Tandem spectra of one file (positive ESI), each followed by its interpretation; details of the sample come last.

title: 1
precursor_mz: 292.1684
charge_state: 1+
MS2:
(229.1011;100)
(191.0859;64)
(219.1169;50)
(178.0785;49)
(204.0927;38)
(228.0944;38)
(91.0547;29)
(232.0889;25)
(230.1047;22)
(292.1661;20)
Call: Ion formula C20H22NO+; adduct and structure open. RT = 4.0 min.
Peaks: 91.0547 C7H7+ | 178.0785 C14H10+• | 191.0859 C15H11+ | 219.1169 C17H15+ | 228.0944 C18H12+• | 229.1011 C18H13+ | 232.0889 C17H12O+•

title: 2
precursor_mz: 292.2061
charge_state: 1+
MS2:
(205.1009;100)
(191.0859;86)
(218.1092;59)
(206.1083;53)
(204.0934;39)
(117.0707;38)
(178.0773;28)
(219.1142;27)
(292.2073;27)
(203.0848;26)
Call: Ion formula C21H26N+; adduct and structure open. RT = 4.9 min.
Peaks: 117.0707 C9H9+ | 178.0773 C14H10+• | 191.0859 C15H11+ | 204.0934 C16H12+• | 205.1009 C16H13+ | 218.1092 C17H14+• | 292.2073 precursor

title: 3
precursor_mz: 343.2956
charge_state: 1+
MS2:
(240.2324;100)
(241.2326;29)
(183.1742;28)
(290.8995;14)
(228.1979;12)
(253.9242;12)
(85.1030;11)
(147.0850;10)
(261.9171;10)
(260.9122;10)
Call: Ion formula C19H39N2O3+; adduct and structure open. Likely class: Carboxylic acids and derivatives. RT = 5.2 min.
Peaks: 183.1742 C12H23O+ | 240.2324 C15H30NO+

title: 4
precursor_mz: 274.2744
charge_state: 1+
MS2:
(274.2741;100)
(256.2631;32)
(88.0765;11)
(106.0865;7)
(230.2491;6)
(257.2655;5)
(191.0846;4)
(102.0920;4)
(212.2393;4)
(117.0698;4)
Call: Ion formula C16H36NO2+; adduct and structure open. RT = 5.3 min.
Peaks: 88.0765 C4H10NO+ | 102.0920 C5H12NO+ | 106.0865 C4H12NO2+ | 230.2491 C14H32NO+ | 256.2631 C16H34NO+ | 274.2741 precursor
Ranked candidates: Palmitic acid, CCCCCCCCCCCCCCCC(=O)O as [M+NH4]+ 0.30 | Lauryldiethanolamine, CCCCCCCCCCCCN(CCO)CCO as [M+H]+ 0.17 | Methyl pentadecanoate, CCCCCCCCCCCCCCC(=O)OC as [M+NH4]+ 0.03 | something else 0.50

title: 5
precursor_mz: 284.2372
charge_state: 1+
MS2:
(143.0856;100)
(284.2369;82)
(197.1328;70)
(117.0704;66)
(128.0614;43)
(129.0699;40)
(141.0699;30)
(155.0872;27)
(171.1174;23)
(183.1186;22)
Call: Ion formula C20H30N+; adduct and structure open. RT = 5.3 min.
Peaks: 117.0704 C9H9+ | 128.0614 C10H8+• | 129.0699 C10H9+ | 141.0699 C11H9+ | 143.0856 C11H11+ | 171.1174 C13H15+ | 197.1328 C15H17+ | 284.2369 precursor

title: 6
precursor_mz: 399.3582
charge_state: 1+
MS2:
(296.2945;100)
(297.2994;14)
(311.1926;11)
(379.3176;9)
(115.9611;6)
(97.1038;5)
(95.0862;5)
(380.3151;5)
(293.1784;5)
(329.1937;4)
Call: C23H47N2O3+; most likely C23H46N2O3 as [M+H]+. No structure assigned. Likely class: Carboxylic acids and derivatives. RT = 6.5 min.
Peaks: 95.0862 C7H11+ | 296.2945 C19H38NO+
Ranked candidates for C23H46N2O3 [M+H]+: pendecamaine, CCCCCCCCCCCCCCCC(=O)NCCC[N+](C)(C)CC(=O)[O-] 0.46 | something else 0.54

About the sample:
Acquired on: maXis
Method: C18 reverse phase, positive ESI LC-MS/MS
Run type: blank
